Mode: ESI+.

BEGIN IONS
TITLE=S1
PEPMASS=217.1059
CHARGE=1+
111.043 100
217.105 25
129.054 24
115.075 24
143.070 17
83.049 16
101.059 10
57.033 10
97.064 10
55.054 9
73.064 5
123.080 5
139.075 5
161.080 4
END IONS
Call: Composition C10H17O5+; not identified further. (p = 0.94). Elutes at 219 s.
Fragment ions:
217.105 precursor
161.080 C7H13O4+ (loss of C3H4O)
143.070 C7H11O3+ (loss of C3H6O2)
139.075 C8H11O2+ (loss of C2H6O3)
129.054 C6H9O3+ (loss of C4H8O2)
123.080 C8H11O+ (loss of C2H6O4)
115.075 C6H11O2+
111.043 C6H7O2+
101.059 C5H9O2+
97.064 C6H9O+
83.049 C5H7O+
73.064 C4H9O+
57.033 C3H5O+
55.054 C4H7+

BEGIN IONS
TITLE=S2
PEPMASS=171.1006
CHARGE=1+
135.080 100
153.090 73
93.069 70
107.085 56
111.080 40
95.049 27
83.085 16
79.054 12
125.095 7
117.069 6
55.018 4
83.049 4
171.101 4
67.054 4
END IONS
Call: Composition C9H15O3+; not identified further. (p = 1.00). Elutes at 214 s.
Fragment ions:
171.101 precursor
153.090 C9H13O2+ (loss of H2O)
135.080 C9H11O+ (loss of 2 H2O)
125.095 C8H13O+ (loss of CH2O2)
117.069 C9H9+ (loss of 3 H2O)
111.080 C7H11O+ (loss of C2H4O2)
107.085 C8H11+ (loss of CH2O2 + H2O)
95.049 C6H7O+ (loss of C3H8O2)
93.069 C7H9+ (loss of C2H6O3)
83.085 C6H11+ (loss of C3H4O3)
83.049 C5H7O+ (loss of C4H8O2)
79.054 C6H7+ (loss of C3H8O3)
55.018 C3H3O+

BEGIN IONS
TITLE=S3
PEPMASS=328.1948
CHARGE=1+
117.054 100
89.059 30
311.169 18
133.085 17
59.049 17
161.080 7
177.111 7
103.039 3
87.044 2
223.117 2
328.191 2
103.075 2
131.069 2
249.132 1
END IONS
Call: C13H30NO8+; most likely C13H26O8 as [M+NH4]+. No structure assigned. (p = 1.00). Elutes at 214 s.
Chance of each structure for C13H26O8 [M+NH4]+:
O=COCCOCCOCCOCCOCCOCCO (45%)
COC(=O)COCCOCCOCCOCCOCCO (11%)
none of these (44%)
Fragment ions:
311.169 C13H27O8+ (loss of NH3)
177.111 C8H17O4+
161.080 C7H13O4+
133.085 C6H13O3+
117.054 C5H9O3+
89.059 C4H9O2+
59.049 C3H7O+

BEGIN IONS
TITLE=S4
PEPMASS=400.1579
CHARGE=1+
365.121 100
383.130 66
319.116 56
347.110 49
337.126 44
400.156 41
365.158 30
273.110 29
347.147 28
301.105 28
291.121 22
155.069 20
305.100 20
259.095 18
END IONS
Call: C18H26NO9+; most likely C18H22O9 as [M+NH4]+. No structure assigned. (p = 0.95). Elutes at 218 s.
Fragment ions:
400.156 precursor
365.121 C18H21O8+ (loss of H2O + NH3)
347.110 C18H19O7+ (loss of 2 H2O + NH3)
337.126 C17H21O7+ (loss of CH5NO2)
319.116 C17H19O6+ (loss of CH7NO3)
305.100 C16H17O6+ (loss of C2H9NO3)
301.105 C17H17O5+ (loss of CH9NO4)
291.121 C16H19O5+
273.110 C16H17O4+
259.095 C15H15O4+
155.069 C8H11O3+

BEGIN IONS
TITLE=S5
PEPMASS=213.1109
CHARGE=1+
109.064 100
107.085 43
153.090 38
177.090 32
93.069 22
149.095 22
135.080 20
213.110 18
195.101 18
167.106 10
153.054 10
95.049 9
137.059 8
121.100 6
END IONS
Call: Composition C11H17O4+; not identified further. (p = 1.00). Elutes at 216 s.
Fragment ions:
213.110 precursor
195.101 C11H15O3+ (loss of H2O)
177.090 C11H13O2+ (loss of 2 H2O)
167.106 C10H15O2+ (loss of CH2O2)
153.090 C9H13O2+ (loss of C2H4O2)
153.054 C8H9O3+ (loss of C3H8O)
149.095 C10H13O+ (loss of CH2O2 + H2O)
137.059 C8H9O2+ (loss of C3H8O2)
135.080 C9H11O+ (loss of C2H6O3)
109.064 C7H9O+
107.085 C8H11+
95.049 C6H7O+
93.069 C7H9+

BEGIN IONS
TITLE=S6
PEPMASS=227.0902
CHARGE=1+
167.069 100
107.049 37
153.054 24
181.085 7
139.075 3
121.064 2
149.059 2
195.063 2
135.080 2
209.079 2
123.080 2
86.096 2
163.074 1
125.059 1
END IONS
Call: Composition C11H15O5+; not identified further. (p = 1.00). Elutes at 213 s.
Fragment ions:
181.085 C10H13O3+ (loss of CH2O2)
167.069 C9H11O3+ (loss of C2H4O2)
153.054 C8H9O3+ (loss of C3H6O2)
107.049 C7H7O+

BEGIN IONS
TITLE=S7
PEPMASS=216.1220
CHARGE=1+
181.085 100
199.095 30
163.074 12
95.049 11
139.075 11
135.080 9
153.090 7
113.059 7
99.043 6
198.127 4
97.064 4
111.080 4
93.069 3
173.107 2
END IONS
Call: C10H18NO4+; most likely C10H14O4 as [M+NH4]+. No structure assigned. (p = 0.99). Elutes at 211 s.
Chance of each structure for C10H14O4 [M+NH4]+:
1-(2-methyl-5-oxooxolan-2-yl)pentane-1,4-dione, CC(=O)CCC(=O)C1(C)CCC(=O)O1 (41%)
5-methyl-5-[(5-oxooxolan-2-yl)methyl]oxolan-2-one, CC1(CC2CCC(=O)O2)CCC(=O)O1 (15%)
Cephalosporolide F, CC1CCC2(CC3OC(=O)CC3O2)O1 (5%)
none of these (39%)
Fragment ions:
199.095 C10H15O4+ (loss of NH3)
181.085 C10H13O3+ (loss of H2O + NH3)
163.074 C10H11O2+ (loss of 2 H2O + NH3)
153.090 C9H13O2+ (loss of CH5NO2)
139.075 C8H11O2+ (loss of C2H7NO2)
135.080 C9H11O+ (loss of CH7NO3)
113.059 C6H9O2+
99.043 C5H7O2+
95.049 C6H7O+

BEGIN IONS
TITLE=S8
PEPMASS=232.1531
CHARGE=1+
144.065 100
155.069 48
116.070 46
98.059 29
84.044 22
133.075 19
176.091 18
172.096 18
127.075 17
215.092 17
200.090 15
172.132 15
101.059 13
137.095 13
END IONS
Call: Composition C11H22NO4+; not identified further. (p = 1.00). Elutes at 216 s.
Fragment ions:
176.091 C7H14NO4+ (loss of C4H8)
172.132 C9H18NO2+ (loss of C2H4O2)
172.096 C8H14NO3+ (loss of C3H8O)
155.069 C8H11O3+ (loss of C3H11NO)
144.065 C6H10NO3+ (loss of C5H12O)
137.095 C9H13O+ (loss of C2H9NO3)
127.075 C7H11O2+
116.070 C5H10NO2+
101.059 C5H9O2+
98.059 C5H8NO+
84.044 C4H6NO+

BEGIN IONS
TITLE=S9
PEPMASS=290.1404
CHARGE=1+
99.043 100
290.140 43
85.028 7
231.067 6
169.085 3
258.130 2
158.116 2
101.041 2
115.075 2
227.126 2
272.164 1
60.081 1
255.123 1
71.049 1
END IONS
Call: Composition C13H24NO4S+; not identified further. (p = 0.95). Elutes at 210 s.
Fragment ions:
290.140 precursor
231.067 C10H15O4S+ (loss of C3H9N)
99.043 C5H7O2+
85.028 C4H5O2+

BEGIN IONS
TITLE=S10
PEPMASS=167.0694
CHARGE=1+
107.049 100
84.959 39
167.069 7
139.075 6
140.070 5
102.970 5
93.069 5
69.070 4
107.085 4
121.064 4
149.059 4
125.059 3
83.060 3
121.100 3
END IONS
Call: Composition C9H11O3+; not identified further. (p = 0.99). Elutes at 213 s.
Fragment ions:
167.069 precursor
139.075 C8H11O2+ (loss of CO)
107.049 C7H7O+ (loss of C2H4O2)
93.069 C7H9+ (loss of C2H2O3)
69.070 C5H9+ (loss of C4H2O3)

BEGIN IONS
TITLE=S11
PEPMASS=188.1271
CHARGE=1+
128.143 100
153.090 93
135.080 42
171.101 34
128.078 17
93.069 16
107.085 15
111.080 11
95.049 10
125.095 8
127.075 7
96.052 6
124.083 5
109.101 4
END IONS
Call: Composition C9H18NO3+; not identified further. (p = 1.00). Elutes at 218 s.
Fragment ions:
171.101 C9H15O3+ (loss of NH3)
153.090 C9H13O2+ (loss of H2O + NH3)
135.080 C9H11O+ (loss of 2 H2O + NH3)
127.075 C7H11O2+ (loss of C2H7NO)
125.095 C8H13O+ (loss of CH5NO2)
111.080 C7H11O+ (loss of C2H7NO2)
109.101 C8H13+ (loss of CH5NO3)
107.085 C8H11+ (loss of CH7NO3)
95.049 C6H7O+ (loss of C3H11NO2)
93.069 C7H9+ (loss of C2H9NO3)

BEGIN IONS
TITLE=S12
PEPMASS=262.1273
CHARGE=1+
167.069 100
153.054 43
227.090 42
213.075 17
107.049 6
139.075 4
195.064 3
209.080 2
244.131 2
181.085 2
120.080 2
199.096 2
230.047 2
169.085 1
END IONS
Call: C11H20NO6+; most likely C11H16O6 as [M+NH4]+. No structure assigned. (p = 0.99). Elutes at 213 s.
Fragment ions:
227.090 C11H15O5+ (loss of H2O + NH3)
213.075 C10H13O5+ (loss of CH7NO)
167.069 C9H11O3+ (loss of C2H9NO3)
153.054 C8H9O3+
139.075 C8H11O2+
107.049 C7H7O+

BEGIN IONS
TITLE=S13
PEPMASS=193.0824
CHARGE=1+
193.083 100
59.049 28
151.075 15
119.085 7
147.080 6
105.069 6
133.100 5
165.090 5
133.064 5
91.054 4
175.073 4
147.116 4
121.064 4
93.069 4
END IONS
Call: C9H14NaO3+; most likely C9H14O3 as [M+Na]+. No structure assigned. Another ion of the same compound would help confirm this. (p = 0.90). Elutes at 214 s.
Fragment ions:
193.083 precursor
175.073 C9H12NaO2+ (loss of H2O)
151.075 C9H11O2+ (loss of H3NaO)
133.064 C9H9O+ (loss of H5NaO2)
121.064 C8H9O+ (loss of CH5NaO2)
119.085 C9H11+ (loss of H3NaO3)
105.069 C8H9+ (loss of CH5NaO3)
93.069 C7H9+
91.054 C7H7+
59.049 C3H7O+

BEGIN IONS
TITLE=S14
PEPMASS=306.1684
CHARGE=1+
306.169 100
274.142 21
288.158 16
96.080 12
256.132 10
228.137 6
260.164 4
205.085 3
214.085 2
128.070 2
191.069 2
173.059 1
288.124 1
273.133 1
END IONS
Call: C17H24NO4+; most likely C17H23NO4 as [M+H]+. No structure assigned. (p = 0.89). Elutes at 215 s.
Fragment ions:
306.169 precursor
288.158 C17H22NO3+ (loss of H2O)
274.142 C16H20NO3+ (loss of CH4O)
260.164 C16H22NO2+ (loss of CH2O2)
256.132 C16H18NO2+ (loss of CH6O2)
228.137 C15H18NO+ (loss of C2H6O3)
205.085 C12H13O3+
191.069 C11H11O3+
173.059 C11H9O2+
128.070 C6H10NO2+
96.080 C6H10N+

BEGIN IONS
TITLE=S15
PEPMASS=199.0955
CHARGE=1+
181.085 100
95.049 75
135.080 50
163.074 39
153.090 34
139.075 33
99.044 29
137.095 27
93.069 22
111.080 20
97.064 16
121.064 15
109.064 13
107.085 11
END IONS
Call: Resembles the [M+H]+ spectrum of Loliolide (CC1(C)CC(O)CC2(C)OC(=O)C=C12, m/z 197.1172); the precursor differs by +O -CH2. Likely C10H14O4, observed as [M+H]+. Treat the relationship as a lead only. Elutes at 211 s.
Fragment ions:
181.085 C10H13O3+ (loss of H2O)
163.074 C10H11O2+ (loss of 2 H2O)
153.090 C9H13O2+ (loss of CH2O2)
139.075 C8H11O2+ (loss of C2H4O2)
137.095 C9H13O+ (loss of CH2O3)
135.080 C9H11O+ (loss of CH2O2 + H2O)
121.064 C8H9O+ (loss of C2H6O3)
111.080 C7H11O+ (loss of C3H4O3)
109.064 C7H9O+ (loss of C3H6O3)
107.085 C8H11+ (loss of C2H4O4)
99.044 C5H7O2+
97.064 C6H9O+
95.049 C6H7O+
93.069 C7H9+

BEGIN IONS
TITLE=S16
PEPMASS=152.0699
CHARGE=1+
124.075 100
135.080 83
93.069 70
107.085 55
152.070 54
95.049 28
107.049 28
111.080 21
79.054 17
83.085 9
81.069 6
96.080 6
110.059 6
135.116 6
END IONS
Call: Composition C8H10NO2+; not identified further. (p = 0.98). Elutes at 213 s.
Fragment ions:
152.070 precursor
124.075 C7H10NO+ (loss of CO)
110.059 C6H8NO+ (loss of C2H2O)
107.049 C7H7O+ (loss of CH3NO)
96.080 C6H10N+ (loss of C2O2)
95.049 C6H7O+ (loss of C2H3NO)
93.069 C7H9+ (loss of CHNO2)
81.069 C6H9+ (loss of C2HNO2)
79.054 C6H7+ (loss of C2H3NO2)

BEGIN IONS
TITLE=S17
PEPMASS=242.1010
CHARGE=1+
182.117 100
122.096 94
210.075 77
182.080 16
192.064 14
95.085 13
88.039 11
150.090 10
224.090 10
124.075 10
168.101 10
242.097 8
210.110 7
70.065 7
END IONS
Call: Composition C11H16NO5+; not identified further. (p = 1.00). Elutes at 216 s.
Fragment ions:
224.090 C11H14NO4+ (loss of H2O)
210.075 C10H12NO4+ (loss of CH4O)
192.064 C10H10NO3+ (loss of CH6O2)
182.080 C9H12NO3+ (loss of C2H4O2)
168.101 C9H14NO2+ (loss of C2H2O3)
150.090 C9H12NO+ (loss of C2H4O4)
124.075 C7H10NO+
122.096 C8H12N+
95.085 C7H11+
88.039 C3H6NO2+
70.065 C4H8N+

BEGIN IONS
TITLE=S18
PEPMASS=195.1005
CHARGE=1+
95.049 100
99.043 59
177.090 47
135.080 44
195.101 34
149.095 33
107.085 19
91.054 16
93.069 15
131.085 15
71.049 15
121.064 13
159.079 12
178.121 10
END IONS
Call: Composition C11H15O3+; not identified further. May be an in-source fragment. (p = 1.00). Elutes at 210 s.
Fragment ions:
195.101 precursor
177.090 C11H13O2+ (loss of H2O)
159.079 C11H11O+ (loss of 2 H2O)
149.095 C10H13O+ (loss of CH2O2)
135.080 C9H11O+ (loss of C2H4O2)
131.085 C10H11+ (loss of CH2O2 + H2O)
121.064 C8H9O+ (loss of C3H6O2)
107.085 C8H11+ (loss of C3H4O3)
99.043 C5H7O2+ (loss of C6H8O)
95.049 C6H7O+
93.069 C7H9+
91.054 C7H7+
71.049 C4H7O+

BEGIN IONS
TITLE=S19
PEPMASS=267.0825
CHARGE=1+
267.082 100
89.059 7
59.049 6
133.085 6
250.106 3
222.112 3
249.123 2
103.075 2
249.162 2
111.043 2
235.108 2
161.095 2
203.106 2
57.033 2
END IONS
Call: Composition C11H16NaO6+; not identified further. Another ion of the same compound would help confirm this. (p = 0.98). Elutes at 214 s.
Fragment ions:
267.082 precursor
133.085 C6H13O3+
111.043 C6H7O2+
103.075 C5H11O2+
89.059 C4H9O2+
59.049 C3H7O+
57.033 C3H5O+

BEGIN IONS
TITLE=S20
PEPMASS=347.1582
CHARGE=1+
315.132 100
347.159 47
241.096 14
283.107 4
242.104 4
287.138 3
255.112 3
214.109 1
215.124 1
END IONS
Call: Composition C18H23N2O5+; not identified further. (p = 1.00). Elutes at 214 s.
Fragment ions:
347.159 precursor
315.132 C17H19N2O4+ (loss of CH4O)
283.107 C16H15N2O3+ (loss of C2H8O2)
241.096 C14H13N2O2+

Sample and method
Listed for the study as a whole: environmental samples, Synechococcus
MS platform: Q Exactive Plus
Preparation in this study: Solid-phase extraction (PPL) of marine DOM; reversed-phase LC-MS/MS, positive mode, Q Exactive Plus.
Method: positive mode MS2, Q Exactive Plus
Material: marine dissolved organic matter mixed with algal extract
Data set: DOM Inter-Laboratory-LCMS-2021-Lab030
Accession: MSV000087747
